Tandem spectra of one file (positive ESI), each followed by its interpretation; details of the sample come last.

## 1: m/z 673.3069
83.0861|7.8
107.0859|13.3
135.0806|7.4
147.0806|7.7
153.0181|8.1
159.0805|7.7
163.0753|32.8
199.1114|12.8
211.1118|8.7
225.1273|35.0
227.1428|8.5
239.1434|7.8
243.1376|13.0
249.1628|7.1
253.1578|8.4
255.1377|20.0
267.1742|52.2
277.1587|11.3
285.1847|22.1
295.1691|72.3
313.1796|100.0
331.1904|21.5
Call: The ion is C32H49O15+. Likely class: Prenol lipids. (p = 0.94). Eluted at 3.8 min.
Fragment ions: m/z 83.0861 C6H11+; m/z 107.0859 C8H11+; m/z 135.0806 C9H11O+; m/z 147.0806 C10H11O+; m/z 153.0181 C7H5O4+; m/z 159.0805 C11H11O+; m/z 163.0753 C10H11O2+; m/z 199.1114 C14H15O+; m/z 211.1118 C15H15O+; m/z 225.1273 C16H17O+; m/z 227.1428 C16H19O+; m/z 239.1434 C17H19O+; m/z 243.1376 C16H19O2+; m/z 255.1377 C17H19O2+; m/z 267.1742 C19H23O+; m/z 277.1587 C20H21O+; m/z 285.1847 C19H25O2+; m/z 295.1691 C20H23O2+; m/z 313.1796 C20H25O3+; m/z 331.1904 C20H27O4+

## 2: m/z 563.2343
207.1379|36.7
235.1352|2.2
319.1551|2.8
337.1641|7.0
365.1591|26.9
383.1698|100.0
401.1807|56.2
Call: Tentative composition C25H39O14+. (p = 0.81). Eluted at 3.9 min.
Fragment ions: m/z 207.1379 C13H19O2+; m/z 337.1641 C18H25O6+; m/z 365.1591 C19H25O7+; m/z 383.1698 C19H27O8+; m/z 401.1807 C19H29O9+

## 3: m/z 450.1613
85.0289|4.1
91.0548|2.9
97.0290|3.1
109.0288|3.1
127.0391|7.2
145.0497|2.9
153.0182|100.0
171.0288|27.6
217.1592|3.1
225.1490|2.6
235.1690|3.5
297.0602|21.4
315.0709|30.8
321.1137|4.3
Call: Ion C18H28NO12+, likely [M+NH4]+ of C18H24O12; structure open. Likely class: Benzene and substituted derivatives. (p = 0.98). Eluted at 3.9 min.
Fragment ions: m/z 85.0289 C4H5O2+; m/z 153.0182 C7H5O4+; m/z 171.0288 C7H7O5+; m/z 315.0709 C13H15O9+

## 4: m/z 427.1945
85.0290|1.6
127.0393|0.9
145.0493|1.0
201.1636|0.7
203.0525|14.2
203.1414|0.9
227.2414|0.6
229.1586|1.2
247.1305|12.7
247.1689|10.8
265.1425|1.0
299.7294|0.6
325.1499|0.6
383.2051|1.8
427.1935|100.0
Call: The ion is C19H32NaO9+. (p = 0.99). Eluted at 3.9 min.
Fragment ions: m/z 85.0290 C4H5O2+; m/z 145.0493 C6H9O4+; m/z 201.1636 C15H21+; m/z 203.0525 C6H12NaO6+; m/z 203.1414 C12H20NaO+; m/z 229.1586 C16H21O+; m/z 247.1305 C13H20NaO3+; m/z 247.1689 C16H23O2+; m/z 265.1425 C13H22NaO4+; m/z 325.1499 C13H25O9+; m/z 383.2051 C18H32NaO7+ (loss of CO2); m/z 427.1935 C19H32NaO9+ (precursor)

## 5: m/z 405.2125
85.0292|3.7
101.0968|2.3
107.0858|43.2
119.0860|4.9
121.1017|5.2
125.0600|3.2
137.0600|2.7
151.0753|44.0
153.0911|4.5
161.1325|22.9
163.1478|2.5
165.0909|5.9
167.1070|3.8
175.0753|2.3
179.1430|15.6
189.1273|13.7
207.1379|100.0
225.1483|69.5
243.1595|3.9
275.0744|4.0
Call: Ion C19H33O9+, likely [M+H]+ of C19H32O9; structure open. (p = 0.91). Eluted at 4.0 min.
Fragment ions: m/z 107.0858 C8H11+; m/z 119.0860 C9H11+; m/z 121.1017 C9H13+; m/z 151.0753 C9H11O2+; m/z 153.0911 C9H13O2+; m/z 161.1325 C12H17+; m/z 165.0909 C10H13O2+; m/z 179.1430 C12H19O+; m/z 189.1273 C13H17O+; m/z 207.1379 C13H19O2+; m/z 225.1483 C13H21O3+

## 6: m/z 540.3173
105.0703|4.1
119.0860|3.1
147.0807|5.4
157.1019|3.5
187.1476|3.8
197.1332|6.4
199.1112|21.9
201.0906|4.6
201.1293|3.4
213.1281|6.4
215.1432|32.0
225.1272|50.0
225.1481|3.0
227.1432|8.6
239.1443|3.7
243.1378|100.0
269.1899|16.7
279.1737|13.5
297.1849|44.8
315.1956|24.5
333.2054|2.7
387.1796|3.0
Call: Ion C28H46NO9+, likely [M+NH4]+ of C28H42O9; structure open. (p = 0.97). Eluted at 4.1 min.
Fragment ions: m/z 105.0703 C8H9+; m/z 147.0807 C10H11O+; m/z 197.1332 C15H17+; m/z 201.0906 C13H13O2+; m/z 213.1281 C15H17O+; m/z 215.1432 C15H19O+; m/z 225.1272 C16H17O+; m/z 227.1432 C16H19O+; m/z 243.1378 C16H19O2+; m/z 269.1899 C19H25O+; m/z 279.1737 C20H23O+; m/z 315.1956 C20H27O3+

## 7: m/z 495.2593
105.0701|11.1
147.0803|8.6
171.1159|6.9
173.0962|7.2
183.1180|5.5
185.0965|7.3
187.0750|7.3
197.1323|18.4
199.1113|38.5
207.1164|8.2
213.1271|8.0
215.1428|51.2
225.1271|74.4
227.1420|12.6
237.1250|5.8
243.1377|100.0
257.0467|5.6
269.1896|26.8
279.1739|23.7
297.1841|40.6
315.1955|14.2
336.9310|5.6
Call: The ion is C26H39O9+. (p = 0.96). Eluted at 4.1 min.
Fragment ions: m/z 105.0701 C8H9+; m/z 147.0803 C10H11O+; m/z 173.0962 C12H13O+; m/z 183.1180 C14H15+; m/z 185.0965 C13H13O+; m/z 187.0750 C12H11O2+; m/z 197.1323 C15H17+; m/z 199.1113 C14H15O+; m/z 207.1164 C16H15+; m/z 213.1271 C15H17O+; m/z 215.1428 C15H19O+; m/z 225.1271 C16H17O+; m/z 243.1377 C16H19O2+; m/z 269.1896 C19H25O+; m/z 315.1955 C20H27O3+

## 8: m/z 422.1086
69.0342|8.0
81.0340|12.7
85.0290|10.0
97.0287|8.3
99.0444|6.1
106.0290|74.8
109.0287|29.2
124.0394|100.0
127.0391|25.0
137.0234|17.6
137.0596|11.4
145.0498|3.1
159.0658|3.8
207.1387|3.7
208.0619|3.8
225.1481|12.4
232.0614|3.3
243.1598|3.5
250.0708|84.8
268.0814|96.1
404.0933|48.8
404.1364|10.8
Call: Ion C19H20NO10+, likely [M+H]+ of C19H19NO10; structure open. (p = 0.98). Eluted at 4.1 min.
Fragment ions: m/z 69.0342 C4H5O+; m/z 81.0340 C5H5O+; m/z 85.0290 C4H5O2+; m/z 97.0287 C5H5O2+; m/z 99.0444 C5H7O2+; m/z 106.0290 C6H4NO+; m/z 109.0287 C6H5O2+; m/z 124.0394 C6H6NO2+; m/z 137.0234 C7H5O3+; m/z 137.0596 C8H9O2+; m/z 250.0708 C12H12NO5+; m/z 268.0814 C12H14NO6+

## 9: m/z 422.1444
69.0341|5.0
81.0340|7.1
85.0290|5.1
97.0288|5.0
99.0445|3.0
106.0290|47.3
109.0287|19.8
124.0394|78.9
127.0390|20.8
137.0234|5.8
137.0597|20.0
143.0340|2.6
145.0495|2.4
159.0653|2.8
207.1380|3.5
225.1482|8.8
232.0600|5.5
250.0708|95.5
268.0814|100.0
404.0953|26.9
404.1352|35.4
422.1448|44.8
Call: The ion is C20H24NO9+. Likely class: Organooxygen compounds. (p = 0.99). Eluted at 4.1 min.
Fragment ions: m/z 69.0341 C4H5O+; m/z 81.0340 C5H5O+; m/z 85.0290 C4H5O2+; m/z 97.0288 C5H5O2+; m/z 106.0290 C6H4NO+; m/z 109.0287 C6H5O2+; m/z 124.0394 C6H6NO2+; m/z 137.0234 C7H5O3+; m/z 137.0597 C8H9O2+; m/z 232.0600 C12H10NO4+; m/z 250.0708 C12H12NO5+; m/z 268.0814 C12H14NO6+; m/z 404.1352 C20H22NO8+ (loss of H2O); m/z 422.1448 C20H24NO9+ (precursor)

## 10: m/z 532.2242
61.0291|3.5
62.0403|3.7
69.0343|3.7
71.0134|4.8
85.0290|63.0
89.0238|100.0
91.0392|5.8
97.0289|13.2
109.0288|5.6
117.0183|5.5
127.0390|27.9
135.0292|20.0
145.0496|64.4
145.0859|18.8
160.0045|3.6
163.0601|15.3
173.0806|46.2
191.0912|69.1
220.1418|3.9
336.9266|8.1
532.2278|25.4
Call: Ion C20H38NO15+, likely [M+NH4]+ of C20H34O15; structure open. (p = 0.99). Eluted at 4.1 min.
Fragment ions: m/z 71.0134 C3H3O2+; m/z 85.0290 C4H5O2+; m/z 89.0238 C3H5O3+; m/z 91.0392 C3H7O3+; m/z 97.0289 C5H5O2+; m/z 109.0288 C6H5O2+; m/z 117.0183 C4H5O4+; m/z 135.0292 C4H7O5+; m/z 145.0496 C6H9O4+; m/z 145.0859 C7H13O3+; m/z 163.0601 C6H11O5+; m/z 173.0806 C8H13O4+; m/z 191.0912 C8H15O5+; m/z 532.2278 C20H38NO15+ (precursor)

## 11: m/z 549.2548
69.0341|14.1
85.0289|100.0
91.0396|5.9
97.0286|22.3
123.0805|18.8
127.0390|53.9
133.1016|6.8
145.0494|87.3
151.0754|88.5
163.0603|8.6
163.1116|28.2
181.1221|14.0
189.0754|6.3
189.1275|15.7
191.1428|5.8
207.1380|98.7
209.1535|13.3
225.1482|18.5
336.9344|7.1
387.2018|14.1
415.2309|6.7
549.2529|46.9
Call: The ion is C25H41O13+. (p = 1.00). Eluted at 4.1 min.
Fragment ions: m/z 69.0341 C4H5O+; m/z 85.0289 C4H5O2+; m/z 91.0396 C3H7O3+; m/z 97.0286 C5H5O2+; m/z 123.0805 C8H11O+; m/z 133.1016 C10H13+; m/z 145.0494 C6H9O4+; m/z 151.0754 C9H11O2+; m/z 163.0603 C6H11O5+; m/z 163.1116 C11H15O+; m/z 181.1221 C11H17O2+; m/z 189.0754 C8H13O5+; m/z 189.1275 C13H17O+; m/z 191.1428 C13H19O+; m/z 207.1380 C13H19O2+; m/z 209.1535 C13H21O2+; m/z 225.1482 C13H21O3+; m/z 387.2018 C19H31O8+; m/z 549.2529 C25H41O13+ (precursor)

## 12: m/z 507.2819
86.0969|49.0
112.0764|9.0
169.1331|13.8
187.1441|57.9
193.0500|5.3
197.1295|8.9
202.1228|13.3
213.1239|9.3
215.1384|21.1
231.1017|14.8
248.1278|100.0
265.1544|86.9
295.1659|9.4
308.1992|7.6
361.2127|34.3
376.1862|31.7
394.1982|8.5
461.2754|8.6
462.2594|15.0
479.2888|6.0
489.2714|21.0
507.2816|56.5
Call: Ion C25H39N4O7+, likely [M+H]+ of C25H38N4O7; structure open. (p = 0.96). Eluted at 4.1 min.
Fragment ions: m/z 86.0969 C5H12N+; m/z 112.0764 C6H10NO+; m/z 169.1331 C9H17N2O+; m/z 187.1441 C9H19N2O2+; m/z 193.0500 C10H9O4+; m/z 197.1295 C10H17N2O2+; m/z 202.1228 C13H16NO+; m/z 213.1239 C10H17N2O3+; m/z 231.1017 C14H15O3+; m/z 265.1544 C14H21N2O3+; m/z 295.1659 C15H23N2O4+; m/z 361.2127 C20H29N2O4+; m/z 376.1862 C19H26N3O5+; m/z 394.1982 C19H28N3O6+; m/z 461.2754 C24H37N4O5+ (loss of CH2O2); m/z 462.2594 C24H36N3O6+ (loss of CH3NO); m/z 479.2888 C24H39N4O6+ (loss of CO); m/z 489.2714 C25H37N4O6+ (loss of H2O); m/z 507.2816 C25H39N4O7+ (precursor)

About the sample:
Species: Euphorbia tirucalli
Mass spectrometer: Orbitrap Fusion
Material: leaf
Setting: botanical garden, adult live plants
Project: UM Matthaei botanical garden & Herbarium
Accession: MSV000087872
